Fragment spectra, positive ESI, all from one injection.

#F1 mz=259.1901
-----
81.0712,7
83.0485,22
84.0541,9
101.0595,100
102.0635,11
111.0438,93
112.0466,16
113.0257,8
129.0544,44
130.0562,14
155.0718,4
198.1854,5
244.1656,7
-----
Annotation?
Ion C14H27O4+, likely [M+H]+ of C14H26O4; structure open. Class: Fatty Acyls. RT 1166 s.
Peak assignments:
  m/z 129.0544 C6H9O3+
  m/z 111.0438 C6H7O2+
  m/z 101.0595 C5H9O2+
  m/z 83.0485 C5H7O+
Possible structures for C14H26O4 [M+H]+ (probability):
  25% Diisobutyl adipate, CC(C)COC(=O)CCCCC(=O)OCC(C)C
  14% dibutyladipate, CCCCOC(=O)CCCCC(=O)OCCCC
  61% none of these

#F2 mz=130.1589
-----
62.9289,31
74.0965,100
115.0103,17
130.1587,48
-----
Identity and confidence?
Composition C8H20N+; not identified further. Class: Organonitrogen compounds. RT 1203 s.
Peak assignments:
  m/z 130.1587 precursor
  m/z 74.0965 C4H12N+ loss of C4H8

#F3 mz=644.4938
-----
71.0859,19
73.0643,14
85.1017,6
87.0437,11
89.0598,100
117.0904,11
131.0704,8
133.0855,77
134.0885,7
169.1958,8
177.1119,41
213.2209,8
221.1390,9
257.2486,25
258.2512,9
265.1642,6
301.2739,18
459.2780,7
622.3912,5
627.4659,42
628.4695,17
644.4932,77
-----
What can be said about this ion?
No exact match. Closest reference: Polidocanol, CCCCCCCCCCCCOCCOCCOCCOCCOCCOCCOCCOCCOCCO ([M+NH4]+ 600.4681), shifted by +44.0262 (+C2H4O). So [M+NH4]+ of C32H66O11. The scaffold is a hypothesis. RT 1258 s.
Peak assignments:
  m/z 644.4932 precursor
  m/z 627.4659 C32H67O11+ loss of NH3
  m/z 459.2780 C20H43O11+
  m/z 301.2739 C18H37O3+
  m/z 265.1642 C12H25O6+
  m/z 257.2486 C16H33O2+
  m/z 221.1390 C10H21O5+
  m/z 213.2209 C14H29O+
  m/z 177.1119 C8H17O4+
  m/z 169.1958 C12H25+
  m/z 133.0855 C6H13O3+
  m/z 131.0704 C6H11O3+
  m/z 117.0904 C6H13O2+
  m/z 89.0598 C4H9O2+
  m/z 87.0437 C4H7O2+
  m/z 85.1017 C6H13+
  m/z 73.0643 C4H9O+
  m/z 71.0859 C5H11+

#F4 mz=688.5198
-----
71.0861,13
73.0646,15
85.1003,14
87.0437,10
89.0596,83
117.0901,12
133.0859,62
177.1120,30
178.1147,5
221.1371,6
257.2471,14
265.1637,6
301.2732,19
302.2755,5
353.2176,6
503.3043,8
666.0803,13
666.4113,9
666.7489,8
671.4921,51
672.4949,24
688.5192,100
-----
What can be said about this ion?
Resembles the [M+NH4]+ spectrum of Polidocanol (CCCCCCCCCCCCOCCOCCOCCOCCOCCOCCOCCOCCOCCO, m/z 600.4681); the precursor differs by +C4H8O2. Formula C34H70O12, [M+NH4]+. Treat the relationship as a lead only. RT 1258 s.
Peak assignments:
  m/z 688.5192 precursor
  m/z 671.4921 C34H71O12+ loss of NH3
  m/z 503.3043 C22H47O12+
  m/z 353.2176 C16H33O8+
  m/z 301.2732 C18H37O3+
  m/z 265.1637 C12H25O6+
  m/z 257.2471 C16H33O2+
  m/z 221.1371 C10H21O5+
  m/z 177.1120 C8H17O4+
  m/z 133.0859 C6H13O3+
  m/z 117.0901 C6H13O2+
  m/z 89.0596 C4H9O2+
  m/z 87.0437 C4H7O2+
  m/z 85.1003 C6H13+
  m/z 73.0646 C4H9O+
  m/z 71.0861 C5H11+

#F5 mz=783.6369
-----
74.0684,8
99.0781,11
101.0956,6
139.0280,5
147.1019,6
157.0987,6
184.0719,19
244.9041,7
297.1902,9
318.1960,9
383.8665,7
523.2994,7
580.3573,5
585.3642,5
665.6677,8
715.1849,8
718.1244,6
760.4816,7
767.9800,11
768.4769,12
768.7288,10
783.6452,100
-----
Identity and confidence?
Level 3: SM 40:3;O2 | C45H87N2O6P | [M+H]+. RT 1345 s.
Peak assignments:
  m/z 783.6452 precursor
  m/z 147.1019 C7H15O3+
  m/z 101.0956 C6H13O+

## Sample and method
Organism or sample type: Homo sapiens
Instrument: 6540 Q-TOF LC/MS
Preparation in this study: Intracellular metabolites extracted with cold acetonitrile/water and methanol:ACN:water; HSS T3 C18 reversed-phase UPLC, Agilent 6540 Q-TOF, positive mode, data-dependent MS/MS.
This injection: treatment: IL-12/IL-18 cytokines; time: 16 h; material: MAIT cells (CD161+ TCR Va7.2+), intracellular extract
Project: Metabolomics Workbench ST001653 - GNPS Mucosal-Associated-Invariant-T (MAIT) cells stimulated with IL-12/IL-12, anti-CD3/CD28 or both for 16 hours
